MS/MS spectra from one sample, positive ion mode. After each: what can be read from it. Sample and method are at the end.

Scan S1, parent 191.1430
strong (>30%): 133.1013 [C10H13+ (loss of C3H6O)]
medium (5-30%): 69.0342 [C4H5O+ (loss of C9H14)] 107.0859 [C8H11+ (loss of C5H8O)] 109.1016 [C8H13+ (loss of C5H6O)] 121.1014 [C9H13+ (loss of C4H6O)] 137.0962 [C9H13O+ (loss of C4H6)] 149.1325 [C11H17+ (loss of C2H2O)] 173.1326 [C13H17+ (loss of H2O)] 191.1431 [precursor]
Interpretation: The ion is C13H19O+. (p = 1.00).

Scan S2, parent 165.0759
strong (>30%): 69.0343 [C4H5O+ (loss of C2H8O4)] 83.0498 [C5H7O+ (loss of CH6O4)] 85.0291 [C4H5O2+ (loss of C2H8O3)]
medium (5-30%): 55.0550 [C4H7+ (loss of C2H6O5)] 57.0342 [C3H5O+ (loss of C3H8O4)] 61.0292 [C2H5O2+ (loss of C4H8O3)] 103.0395 [C4H7O3+ (loss of C2H6O2)] 111.0444 [C6H7O2+ (loss of 3 H2O)] 129.0547 [C6H9O3+ (loss of 2 H2O)] 147.0653 [C6H11O4+ (loss of H2O)]
Interpretation: The ion is C6H13O5+. (p = 1.00).

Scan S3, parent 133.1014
strong (>30%): 105.0705 [C8H9+ (loss of C2H4)] 133.1014 [precursor]
medium (5-30%): 91.0549 [C7H7+ (loss of C3H6)] 118.0781 [C9H10+•] 131.0856
weak (<5%): 79.0550 [C6H7+ (loss of C4H6)] 93.0705 [C7H9+ (loss of C3H4)] 107.0860 [C8H11+ (loss of C2H2)] 115.0547 117.0704 [C9H9+ (loss of CH4)]
Interpretation: The ion is C10H13+. (p = 1.00).

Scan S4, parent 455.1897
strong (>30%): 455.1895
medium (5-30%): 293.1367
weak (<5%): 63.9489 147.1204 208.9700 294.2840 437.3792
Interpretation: Unknown.

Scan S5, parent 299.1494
strong (>30%): 69.0343 [C4H5O+] 107.0860 [C8H11+ (loss of C7H12O6)] 129.0548 [C6H9O3+ (loss of C9H14O3)] 135.0807 [C9H11O+ (loss of C6H12O5)]
medium (5-30%): 83.0499 [C5H7O+] 85.0290 [C4H5O2+] 111.0446 [C6H7O2+ (loss of C9H16O4)] 147.0653 [C6H11O4+ (loss of C9H12O2)] 165.0758 [C6H13O5+ (loss of C9H10O)] 299.1474 [precursor]
Interpretation: Likely formula C15H22O6 ([M+H]+, ion C15H23O6+). (p = 0.97).
Possible structures for C15H22O6 [M+H]+ (probability): Cc1ccc(C2OCC(O)C(C(O)C(O)CO)O2)cc1C 0.14; Cc1ccc(C2OC(CO)C(O)C(C(O)CO)O2)cc1C 0.11; Cc1ccc(C2OCC(O)C(C(O)C(O)CO)O2)c(C)c1 0.05; not listed 0.70

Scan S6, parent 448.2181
strong (>30%): 125.0599 [C7H9O2+] 143.0706 [C7H11O3+] 145.1011 [C11H13+] 163.1119 [C11H15O+] 187.1113 205.1227 [C13H17O2+] 215.1065 [C14H15O2+] 233.1171 [C14H17O3+] 251.1278 [C14H19O4+ (loss of C6H15NO6)] 269.1387 [C14H21O5+ (loss of C6H13NO5)]
Interpretation: Likely formula C20H30O10 ([M+NH4]+, ion C20H34NO10+). (p = 0.94).
Possible structures for C20H30O10 [M+NH4]+ (probability): CC(C=CC(=O)O)=CC=CCC(OC1OC(CO)C(O)C(O)C1O)C(C)CC(=O)O 0.41; not listed 0.59

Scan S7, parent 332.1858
strong (>30%): 124.1123 [C8H14N+] 332.1857 [precursor]
medium (5-30%): 93.0704 [C7H9+] 272.1644 [C17H22NO2+ (loss of C2H4O2)]
weak (<5%): 91.0549 [C7H7+]
Interpretation: The ion is C19H26NO4+. (p = 1.00).

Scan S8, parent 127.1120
strong (>30%): 67.0551 [C5H7+ (loss of C3H8O)] 109.1015 [C8H13+ (loss of H2O)]
medium (5-30%): 55.0551 [C4H7+ (loss of C4H8O)] 59.9990 81.0704 [C6H9+ (loss of C2H6O)] 118.8373
Interpretation: The ion is C8H15O+. (p = 1.00).
Possible structures (probability): 5-hydroxyoctan-2-one, CCCC(O)CCC(C)=O as [M+H-H2O]+ 0.06; 5-Octen-2-one, CCC=CCCC(C)=O as [M+H]+ 0.04; not listed 0.90

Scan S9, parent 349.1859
strong (>30%): 109.1015 [C8H13+] 127.1119 [C8H15O+] 187.1328 [C10H19O3+ (loss of C6H10O5)]
medium (5-30%): 67.0550 [C5H7+] 85.0290 [C4H5O2+] 107.0859 [C8H11+] 133.1012 [C10H13+] 151.1117 [C10H15O+ (loss of C6H14O7)] 169.1222 [C10H17O2+ (loss of C6H12O6)]
weak (<5%): 81.0706 [C6H9+]
Interpretation: The ion is C16H29O8+. (p = 0.98).

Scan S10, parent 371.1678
strong (>30%): 371.1676 [precursor]
weak (<5%): 203.0528 [C6H12NaO6+ (loss of C10H16O2)] 209.1158 [C10H18NaO3+ (loss of C6H10O5)]
Interpretation: The ion is C16H28NaO8+. (p = 0.99).

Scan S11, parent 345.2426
strong (>30%): 157.1013 [C12H13+ (loss of C10H20O3)] 251.1796 [C19H23+ (loss of C3H10O3)] 309.2212 [C22H29O+ (loss of 2 H2O)] 327.2323 [C22H31O2+ (loss of H2O)] 345.2425 [precursor]
medium (5-30%): 72.8867 81.0706 [C6H9+] 159.1167 [C12H15+ (loss of C10H18O3)] 269.1895 287.2000
Interpretation: The ion is C22H33O3+. Likely class: Steroids and steroid derivatives. (p = 0.99).

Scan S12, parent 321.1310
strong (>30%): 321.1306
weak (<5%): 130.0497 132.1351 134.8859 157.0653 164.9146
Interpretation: Unassigned.

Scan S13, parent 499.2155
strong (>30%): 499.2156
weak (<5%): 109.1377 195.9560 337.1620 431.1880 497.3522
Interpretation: No confident match or formula.

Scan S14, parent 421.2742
strong (>30%): 67.0551 [C5H7+] 95.0499 [C6H7O+] 249.1641 [C19H21+ (loss of C9H16O3)] 251.1796 [C19H23+ (loss of C9H14O3)] 403.2637 [C28H35O2+ (loss of H2O)] 421.2742 [precursor]
medium (5-30%): 155.0856 [C12H11+] 157.1012 [C12H13+] 183.1170 [C14H15+] 197.1329 [C15H17+]
Interpretation: The ion is C28H37O3+. (p = 0.99).

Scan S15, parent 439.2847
strong (>30%): 67.0550 [C5H7+] 95.0497 [C6H7O+] 155.0858 [C12H11+] 157.1013 [C12H13+] 197.1329 [C15H17+] 249.1640 [C19H21+ (loss of C9H18O4)] 251.1798 [C19H23+ (loss of C9H16O4)] 267.1748 [C19H23O+ (loss of C9H16O3)] 421.2735
medium (5-30%): 403.2650 [C28H35O2+ (loss of 2 H2O)]
Interpretation: The ion is C28H39O4+. (p = 0.99).

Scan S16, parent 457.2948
strong (>30%): 67.0552 [C5H7+] 95.0500 [C6H7O+] 157.1015 [C12H13+] 267.1739 285.1858 [C19H25O2+ (loss of C9H16O3)] 403.2609 421.2737 439.2848 [C28H39O4+ (loss of H2O)]
medium (5-30%): 155.0855 [C12H11+] 251.1794 [C19H23+]
Interpretation: The ion is C28H41O5+. Likely class: Steroids and steroid derivatives. (p = 1.00).

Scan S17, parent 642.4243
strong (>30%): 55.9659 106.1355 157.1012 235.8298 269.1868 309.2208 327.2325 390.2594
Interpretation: Not annotated.

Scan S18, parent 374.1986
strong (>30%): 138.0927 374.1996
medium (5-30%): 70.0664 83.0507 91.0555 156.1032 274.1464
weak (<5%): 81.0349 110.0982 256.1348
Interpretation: Unknown.

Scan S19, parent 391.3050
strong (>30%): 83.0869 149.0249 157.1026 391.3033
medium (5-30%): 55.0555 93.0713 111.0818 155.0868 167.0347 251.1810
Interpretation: Unknown.

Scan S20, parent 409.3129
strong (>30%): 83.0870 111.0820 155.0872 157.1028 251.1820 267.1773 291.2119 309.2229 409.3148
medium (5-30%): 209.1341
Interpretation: Not annotated.

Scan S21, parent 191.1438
strong (>30%): 107.0866 [C8H11+ (loss of C5H8O)] 109.0657 [C7H9O+ (loss of C6H10)] 109.1022 [C8H13+ (loss of C5H6O)] 121.1023 [C9H13+ (loss of C4H6O)] 131.0864 [C10H11+ (loss of C3H8O)] 135.0814 [C9H11O+ (loss of C4H8)] 173.1335 [C13H17+ (loss of H2O)] 191.1443 [precursor]
medium (5-30%): 71.0503 [C4H7O+ (loss of C9H12)] 123.0812 [C8H11O+ (loss of C5H8)]
Interpretation: The ion is C13H19O+. (p = 1.00).
Possible structures for C13H18O [M+H]+ (probability): 4-(2,6,6-trimethylcyclohex-2-en-1-ylidene)but-3-en-2-one, CC(=O)C=C=C1C(C)=CCCC1(C)C 0.23; 4-(6,6-dimethyl-2-bicyclo[3.1.1]hept-2-enyl)but-3-en-2-one, CC(=O)C=CC1=CCC2CC1C2(C)C 0.08; not listed 0.69

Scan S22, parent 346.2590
strong (>30%): 67.0549 [C5H7+] 109.1014 [C8H13+] 155.1064 [C9H15O2+ (loss of C9H21NO3)] 173.1172 [C9H17O3+ (loss of C9H19NO2)] 195.1382 275.2006 [C18H27O2+ (loss of H9NO3)] 293.2102
medium (5-30%): 97.1012 [C7H13+] 107.0860 [C8H11+] 213.1490 [C12H21O3+ (loss of C6H15NO2)]
Interpretation: Likely formula C18H32O5 ([M+NH4]+, ion C18H36NO5+). Likely class: Fatty Acyls. (p = 0.94).

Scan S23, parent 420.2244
strong (>30%): 81.0709 [C6H9+] 137.1331 [C10H17+]
medium (5-30%): 74.1014 80.9043 95.0864 [C7H11+] 97.0297 105.0190 [C3H5O4+] 127.0394 [C6H7O3+] 284.0983 [C9H18NO9+ (loss of C10H16)]
weak (<5%): 72.0018
Interpretation: Likely formula C19H30O9 ([M+NH4]+, ion C19H34NO9+). (p = 0.95).
Possible structures for C19H30O9 [M+NH4]+ (probability): C=CC(C)(CCC=C(C)C)OC1OC(COC(=O)CC(=O)O)C(O)C(O)C1O 0.44; CC(C)=CCCC(C)=CCOC1OC(COC(=O)CC(=O)O)C(O)C(O)C1O 0.33; not listed 0.23

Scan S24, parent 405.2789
strong (>30%): 405.2787 [precursor]
medium (5-30%): 109.1015 [C8H13+] 155.0856 [C12H11+] 157.1013 [C12H13+] 183.1170 [C14H15+] 197.1325 [C15H17+] 209.1326 [C16H17+ (loss of C12H20O2)] 223.1483 [C17H19+ (loss of C11H18O2)] 251.1794 [C19H23+ (loss of C9H14O2)] 277.1954 [C21H25+ (loss of C7H12O2)]
Interpretation: The ion is C28H37O2+. (p = 0.98).

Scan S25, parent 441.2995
strong (>30%): 155.0858 [C12H11+] 157.1012 [C12H13+] 251.1797 [C19H23+ (loss of C9H18O4)] 405.2791 [C28H37O2+ (loss of 2 H2O)] 423.2898 [C28H39O3+ (loss of H2O)] 441.3015 [precursor]
medium (5-30%): 109.1015 [C8H13+] 183.1171 [C14H15+] 197.1320 209.1323 [C16H17+]
Interpretation: The ion is C28H41O4+. (p = 0.99).

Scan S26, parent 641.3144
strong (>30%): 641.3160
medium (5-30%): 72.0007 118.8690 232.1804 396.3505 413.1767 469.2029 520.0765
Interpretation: Not annotated.

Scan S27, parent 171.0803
strong (>30%): 171.0809 [precursor]
medium (5-30%): 89.0717 128.0626 [C10H8+•] 143.0859 [C11H11+ (loss of CO)]
weak (<5%): 64.9333 72.0453 83.0863 115.1112 152.0619 [C12H8+•] 153.0707 [C12H9+ (loss of H2O)]
Interpretation: The ion is C12H11O+. (p = 1.00).

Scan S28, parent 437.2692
strong (>30%): 67.0551 [C5H7+] 171.0807 [C12H11O+] 183.0807 [C13H11O+] 197.0964 [C14H13O+] 265.1591 [C19H21O+ (loss of C9H16O3)] 437.2693 [precursor]
medium (5-30%): 95.0498 [C6H7O+] 267.1745 [C19H23O+ (loss of C9H14O3)] 401.2480 [C28H33O2+ (loss of 2 H2O)] 419.2585 [C28H35O3+ (loss of H2O)]
Interpretation: The ion is C28H37O4+. (p = 1.00).

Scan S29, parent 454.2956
strong (>30%): 67.0551 [C5H7+] 171.0807 [C12H11O+] 183.0808 [C13H11O+] 197.0961 [C14H13O+] 265.1591 [C19H21O+ (loss of C9H19NO3)] 437.2693 [C28H37O4+ (loss of NH3)]
medium (5-30%): 95.0498 [C6H7O+] 267.1743 [C19H23O+ (loss of C9H17NO3)] 401.2482 [C28H33O2+ (loss of 2 H2O + NH3)] 419.2588 [C28H35O3+ (loss of H2O + NH3)]
Interpretation: The ion is C28H40NO4+. (p = 1.00).

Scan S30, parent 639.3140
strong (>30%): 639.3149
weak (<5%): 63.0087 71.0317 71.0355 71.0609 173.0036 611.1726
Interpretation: Unassigned.

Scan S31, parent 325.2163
strong (>30%): 147.0807 [C10H11O+ (loss of C12H18O)] 267.1745 [C19H23O+ (loss of C3H6O)] 289.1948 307.2058 [C22H27O+ (loss of H2O)] 325.2167 [precursor]
medium (5-30%): 121.0651 [C8H9O+] 171.0796 173.0962 [C12H13O+ (loss of C10H16O)] 235.1478 237.1637 [C18H21+ (loss of C4H8O2)]
Interpretation: The ion is C22H29O2+. Likely class: Steroids and steroid derivatives. (p = 0.98).
Possible structures (probability): CC(C=O)C1CCC2C3CCC4=CC(=O)C=CC4(C)C3C(O)CC12C as [M+H-H2O]+ 0.25; megestrol, CC(=O)C1(O)CCC2C3C=C(C)C4=CC(=O)CCC4(C)C3CCC21C as [M+H-H2O]+ 0.11; COc1ccc2c(c1)CC(C)C1C2CCC2(C)C(=O)C(C)C3CC312 as [M+H]+ 0.05; C=CCC12CCC(=O)C1(C)CCC1c3ccc(OC)cc3CCC12 as [M+H]+ 0.05; CCC(=O)C1CCC2C3CCC4=CC(=O)C=CC4(C)C3C(O)CC12C as [M+H-H2O]+ 0.04; not listed 0.50

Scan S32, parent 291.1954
strong (>30%): 111.0808 [C7H11O+ (loss of C11H16O2)] 151.0754 [C9H11O2+ (loss of C9H16O)] 189.1276 [C13H17O+ (loss of C5H10O2)] 207.1379 [C13H19O2+ (loss of C5H8O)] 233.1534 [C15H21O2+ (loss of C3H6O)] 291.1956 [precursor]
medium (5-30%): 107.0496 [C7H7O+ (loss of C11H20O2)] 123.0806 [C8H11O+ (loss of C10H16O2)] 191.1432 [C13H19O+ (loss of C5H8O2)] 197.1174 [C11H17O3+ (loss of C7H10)]
Interpretation: The ion is C18H27O3+. (p = 0.99).

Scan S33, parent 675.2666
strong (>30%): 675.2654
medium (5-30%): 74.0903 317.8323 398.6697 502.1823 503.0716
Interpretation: No annotation.

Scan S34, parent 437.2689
strong (>30%): 67.0550 [C5H7+] 171.0805 [C12H11O+] 183.0807 [C13H11O+] 265.1587 [C19H21O+ (loss of C9H16O3)]
medium (5-30%): 95.0497 [C6H7O+] 197.0962 [C14H13O+] 267.1742 [C19H23O+ (loss of C9H14O3)] 401.2472 419.2587 [C28H35O3+ (loss of H2O)] 437.2684 [precursor]
Interpretation: The ion is C28H37O4+. (p = 1.00).

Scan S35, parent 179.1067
strong (>30%): 57.0344 [C3H5O+ (loss of C8H10O)] 179.1066 [precursor]
medium (5-30%): 151.0756 [C9H11O2+ (loss of C2H4)]
weak (<5%): 74.1075 133.0652 [C9H9O+ (loss of C2H6O)]
Interpretation: Likely formula C11H14O2 ([M+H]+, ion C11H15O2+). (p = 0.96).
Possible structures for C11H14O2 [M+H]+ (probability): 1-(4-ethoxyphenyl)propan-1-one, CCOc1ccc(C(=O)CC)cc1 0.19; 5-phenylvaleric acid, O=C(O)CCCCc1ccccc1 0.05; not listed 0.76

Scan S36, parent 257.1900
strong (>30%): 121.1014 [C9H13+ (loss of C9H12O)] 135.0805 [C9H11O+ (loss of C9H14)] 199.1482 [C15H19+ (loss of C3H6O)] 257.1898 [precursor]
medium (5-30%): 107.0862 [C8H11+ (loss of C10H14O)] 119.0857 [C9H11+ (loss of C9H14O)] 157.1015 [C12H13+ (loss of C6H12O)] 173.1327 [C13H17+ (loss of C5H8O)] 213.1640 [C16H21+ (loss of C2H4O)] 239.1795 [C18H23+ (loss of H2O)]
Interpretation: The ion is C18H25O+. Likely class: Prenol lipids. (p = 1.00).

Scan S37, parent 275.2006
strong (>30%): 119.0858 [C9H11+ (loss of C9H16O2)] 121.1014 [C9H13+ (loss of C9H14O2)] 133.1014 [C10H13+ (loss of C8H14O2)] 135.0806 [C9H11O+ (loss of C9H16O)] 157.1011 [C12H13+ (loss of C6H14O2)] 159.1169 [C12H15+ (loss of C6H12O2)] 173.1326 [C13H17+ (loss of C5H10O2)] 199.1481 [C15H19+ (loss of C3H8O2)] 257.1898 [C18H25O+ (loss of H2O)] 275.2008 [precursor]
Interpretation: The ion is C18H27O2+. (p = 1.00).

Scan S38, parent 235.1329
strong (>30%): 57.0707 [C4H9+ (loss of C10H10O3)] 179.0705 [C10H11O3+ (loss of C4H8)] 235.1329 [precursor]
medium (5-30%): 63.9327 74.0925 151.0740 161.0599 [C10H9O2+ (loss of C4H10O)] 180.0255 189.1278 [C13H17O+ (loss of CH2O2)] 217.1225 [C14H17O2+ (loss of H2O)]
Interpretation: Likely formula C14H18O3 ([M+H]+, ion C14H19O3+). (p = 0.92).
Possible structures for C14H18O3 [M+H]+ (probability): 7-tert-butyl-5,8-dihydroxy-3,4-dihydro-2H-naphthalen-1-one, CC(C)(C)c1cc(O)c2c(c1O)C(=O)CCC2 0.09; 1-(3-acetyl-5-tert-butyl-2-hydroxyphenyl)ethanone, CC(=O)c1cc(C(C)(C)C)cc(C(C)=O)c1O 0.04; CC(C)(C)c1cc(C(=O)O)c(O)c2c1CCC2 0.04; not listed 0.83
